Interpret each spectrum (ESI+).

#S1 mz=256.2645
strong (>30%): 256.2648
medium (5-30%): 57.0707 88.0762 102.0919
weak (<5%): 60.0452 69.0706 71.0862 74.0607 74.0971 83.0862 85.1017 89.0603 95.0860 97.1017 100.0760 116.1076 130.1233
Fragment formulas: 102.0919 C5H12NO+, 88.0762 C4H10NO+, 57.0707 C4H9+. Neutral formula C16H33NO ([M+H]+); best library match Palmitamide, SMILES CCCCCCCCCCCCCCCC(N)=O. The spectrum does not place double bonds or branches. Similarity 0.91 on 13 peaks. tR 2.7 min.

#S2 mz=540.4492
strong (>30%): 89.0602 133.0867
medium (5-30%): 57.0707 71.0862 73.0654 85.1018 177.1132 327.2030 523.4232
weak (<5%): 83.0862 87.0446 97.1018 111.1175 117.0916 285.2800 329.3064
Peaks explained: 327.2030 C14H31O8+, 85.1018 C6H13+, 71.0862 C5H11+, 57.0707 C4H9+. Likely formula C28H58O8 ([M+NH4]+, ion C28H62NO8+). Class: Organooxygen compounds. Confidence 0.98. tR 2.8 min.
Candidates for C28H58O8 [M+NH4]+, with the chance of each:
  CCCCCCCCCCCCCCOCCOCCOCCOCCOCCOCCOCCO, p=0.48
  other, p=0.52

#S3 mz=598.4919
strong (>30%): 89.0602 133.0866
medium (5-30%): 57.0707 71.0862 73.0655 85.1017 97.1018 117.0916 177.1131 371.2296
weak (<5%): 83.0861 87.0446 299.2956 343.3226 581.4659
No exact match. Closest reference: Polidocanol, CCCCCCCCCCCCOCCOCCOCCOCCOCCOCCOCCOCCOCCO ([M+NH4]+ 600.4681), shifted by -1.9793 (+CH2 -O). That gives C31H64O9 ([M+NH4]+). The link is tentative. tR 2.9 min.

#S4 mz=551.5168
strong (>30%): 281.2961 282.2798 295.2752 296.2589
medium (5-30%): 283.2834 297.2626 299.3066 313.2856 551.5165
Fragment formulas: 313.2856 C18H37N2O2+, 299.3066 C18H39N2O+, 296.2589 C18H34NO2+, 295.2752 C18H35N2O+, 282.2798 C18H36NO+, 281.2961 C18H37N2+. Ion formula probably C34H67N2O3+. Confidence 0.84. tR 3.2 min.

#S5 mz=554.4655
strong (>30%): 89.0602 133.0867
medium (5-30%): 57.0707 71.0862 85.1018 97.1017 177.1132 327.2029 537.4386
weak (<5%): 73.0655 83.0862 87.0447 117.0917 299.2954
Assigned ions: 537.4386 C29H61O8+, 327.2029 C14H31O8+, 97.1017 C7H13+, 85.1018 C6H13+, 71.0862 C5H11+, 57.0707 C4H9+. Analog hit: Polidocanol | CCCCCCCCCCCCOCCOCCOCCOCCOCCOCCOCCOCCOCCO | [M+NH4]+ | delta -46.0055 | -CH2O2. Ion C29H64NO8+, neutral C29H60O8. The link is tentative. tR 2.9 min.

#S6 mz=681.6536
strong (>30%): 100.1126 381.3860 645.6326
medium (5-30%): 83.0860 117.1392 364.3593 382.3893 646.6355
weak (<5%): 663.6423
Peaks explained: 645.6326 C42H81N2O2+, 381.3860 C24H49N2O+, 364.3593 C24H46NO+, 117.1392 C6H17N2+, 100.1126 C6H14N+, 83.0860 C6H11+. Likely formula C42H84N2O4 ([M+H]+, ion C42H85N2O4+). Class: Fatty Acyls. Confidence 0.98. tR 3.1 min.
Candidates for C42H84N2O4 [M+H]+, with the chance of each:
  CCCCCCC(O)CCCCCCCCCCC(=O)NCCCCCCNC(=O)CCCCCCCCCCC(O)CCCCCC, p=0.30
  other, p=0.70

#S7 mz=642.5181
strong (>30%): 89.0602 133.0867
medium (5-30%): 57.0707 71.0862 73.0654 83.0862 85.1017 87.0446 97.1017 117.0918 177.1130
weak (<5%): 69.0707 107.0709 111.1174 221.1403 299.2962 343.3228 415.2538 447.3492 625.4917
Fragments: 133.0867 C6H13O3+, 89.0602 C4H9O2+, 71.0862 C5H11+. Level 3: related to the [M+NH4]+ ion of Polidocanol, CCCCCCCCCCCCOCCOCCOCCOCCOCCOCCOCCOCCOCCO, with +C3H6 (+42.0470 Da). So [M+NH4]+ of C33H68O10. Likely change: C3H6 more (longer chain). tR 2.9 min.

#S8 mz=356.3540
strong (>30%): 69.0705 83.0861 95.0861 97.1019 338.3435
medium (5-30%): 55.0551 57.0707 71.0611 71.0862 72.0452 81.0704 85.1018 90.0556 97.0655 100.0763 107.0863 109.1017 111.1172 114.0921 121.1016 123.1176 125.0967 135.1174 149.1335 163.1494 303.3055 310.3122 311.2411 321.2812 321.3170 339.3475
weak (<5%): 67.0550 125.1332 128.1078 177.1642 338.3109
Assigned ions: 338.3435 C22H44NO+, 97.1019 C7H13+. Ion formula C22H46NO2+; adduct and structure open. Class: Fatty Acyls. Confidence 1.00. tR 2.8 min.

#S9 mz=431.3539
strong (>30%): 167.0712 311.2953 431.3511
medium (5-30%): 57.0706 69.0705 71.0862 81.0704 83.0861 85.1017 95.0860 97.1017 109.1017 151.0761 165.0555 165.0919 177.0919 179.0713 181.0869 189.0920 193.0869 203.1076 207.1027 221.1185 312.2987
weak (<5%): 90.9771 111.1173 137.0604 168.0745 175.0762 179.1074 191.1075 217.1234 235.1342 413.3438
Assigned ions: 311.2953 C20H39O2+, 167.0712 C9H11O3+. Ion formula probably C28H47O3+. Confidence 0.81. tR 3.3 min.

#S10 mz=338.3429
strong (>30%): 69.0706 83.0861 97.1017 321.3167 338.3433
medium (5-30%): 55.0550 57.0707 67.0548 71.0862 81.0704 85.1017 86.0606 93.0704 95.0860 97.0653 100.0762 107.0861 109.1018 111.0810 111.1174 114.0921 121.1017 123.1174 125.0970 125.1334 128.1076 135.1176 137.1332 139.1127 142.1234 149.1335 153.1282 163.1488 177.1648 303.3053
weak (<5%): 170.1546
Main product ions: 97.1017 C7H13+, 83.0861 C6H11+, 69.0706 C5H9+. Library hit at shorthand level: FA 22:1 amide | C22H43NO | [M+H]+. The chain is known only by its carbons and double bonds. Class: fatty acid amide. tR 3.1 min.

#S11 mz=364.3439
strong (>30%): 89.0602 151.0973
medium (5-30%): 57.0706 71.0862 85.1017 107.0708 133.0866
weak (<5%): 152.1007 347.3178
Peaks explained: 151.0973 C6H15O4+, 71.0862 C5H11+, 57.0706 C4H9+. Likely formula C20H42O4 ([M+NH4]+, ion C20H46NO4+). Confidence 0.96. tR 2.8 min.
Candidates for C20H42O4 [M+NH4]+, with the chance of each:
  2-[2-(2-tetradecoxyethoxy)ethoxy]ethanol, CCCCCCCCCCCCCCOCCOCCOCCO, p=0.56
  other, p=0.44

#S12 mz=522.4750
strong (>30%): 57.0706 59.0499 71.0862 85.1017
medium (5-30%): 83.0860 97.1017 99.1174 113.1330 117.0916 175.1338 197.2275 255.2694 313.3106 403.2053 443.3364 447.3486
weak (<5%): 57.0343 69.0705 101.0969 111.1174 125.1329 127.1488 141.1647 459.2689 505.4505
Fragments: 85.1017 C6H13+, 71.0862 C5H11+, 57.0706 C4H9+. Likely formula C29H60O6 ([M+NH4]+, ion C29H64NO6+). Class: Organooxygen compounds. Confidence 0.95. tR 3.2 min.
Candidates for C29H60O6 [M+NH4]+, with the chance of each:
  CCCCCCCCCCCCCCOCC(C)OCC(C)OCC(C)OCC(C)OCC(C)O (in silico), p=0.15
  other, p=0.85

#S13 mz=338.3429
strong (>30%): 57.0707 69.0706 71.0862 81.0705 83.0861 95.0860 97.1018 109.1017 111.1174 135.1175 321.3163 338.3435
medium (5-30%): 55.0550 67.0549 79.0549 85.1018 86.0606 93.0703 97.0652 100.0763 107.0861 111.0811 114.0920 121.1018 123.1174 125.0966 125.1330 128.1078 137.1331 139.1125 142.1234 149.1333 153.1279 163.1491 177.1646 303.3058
Assigned ions: 97.1018 C7H13+, 83.0861 C6H11+. Ion formula C22H44NO+; adduct and structure open. Confidence 1.00. tR 2.8 min.

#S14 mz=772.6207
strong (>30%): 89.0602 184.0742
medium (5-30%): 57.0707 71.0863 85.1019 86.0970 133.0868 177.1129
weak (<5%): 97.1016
Fragments: 184.0742 C5H15NO4P+, 86.0970 C5H12N+, 85.1019 C6H13+, 71.0863 C5H11+, 57.0707 C4H9+. Lipid: PC O-36:2 (C44H86NO7P, [M+H]+). tR 3.1 min.

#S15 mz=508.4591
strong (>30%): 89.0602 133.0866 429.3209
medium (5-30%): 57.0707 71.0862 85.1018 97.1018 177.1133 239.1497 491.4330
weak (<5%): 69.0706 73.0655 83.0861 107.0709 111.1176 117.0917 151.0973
Main product ions: 491.4330 C28H59O6+, 239.1497 C10H23O6+, 97.1018 C7H13+, 85.1018 C6H13+, 71.0862 C5H11+, 57.0707 C4H9+. Likely formula C28H58O6 ([M+NH4]+, ion C28H62NO6+). Class: Organooxygen compounds. Confidence 0.91. tR 3.1 min.
Candidates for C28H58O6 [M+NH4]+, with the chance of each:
  2-[2-[2-[2-(2-octadecoxyethoxy)ethoxy]ethoxy]ethoxy]ethanol, CCCCCCCCCCCCCCCCCCOCCOCCOCCOCCOCCO, p=0.49
  other, p=0.51

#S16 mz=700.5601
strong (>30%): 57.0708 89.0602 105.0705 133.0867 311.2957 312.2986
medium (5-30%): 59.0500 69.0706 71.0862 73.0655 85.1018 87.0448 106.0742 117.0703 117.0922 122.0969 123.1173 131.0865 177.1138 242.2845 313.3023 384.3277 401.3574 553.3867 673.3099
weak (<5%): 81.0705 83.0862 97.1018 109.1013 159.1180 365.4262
Peaks explained: 311.2957 C20H39O2+, 133.0867 C6H13O3+, 89.0602 C4H9O2+. Ion formula C36H78NO11+; adduct and structure open. Class: Organooxygen compounds. Confidence 0.99. tR 2.9 min.

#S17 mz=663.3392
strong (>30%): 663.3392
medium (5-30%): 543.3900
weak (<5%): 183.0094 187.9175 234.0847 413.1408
Unassigned. tR 3.2 min.

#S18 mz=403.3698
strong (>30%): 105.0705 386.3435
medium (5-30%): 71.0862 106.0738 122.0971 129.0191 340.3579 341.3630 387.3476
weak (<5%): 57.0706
Peaks explained: 386.3435 C26H44NO+, 122.0971 C8H12N+, 105.0705 C8H9+, 71.0862 C5H11+. Likely formula C26H43NO ([M+NH4]+, ion C26H47N2O+). Confidence 0.71. tR 3.0 min.
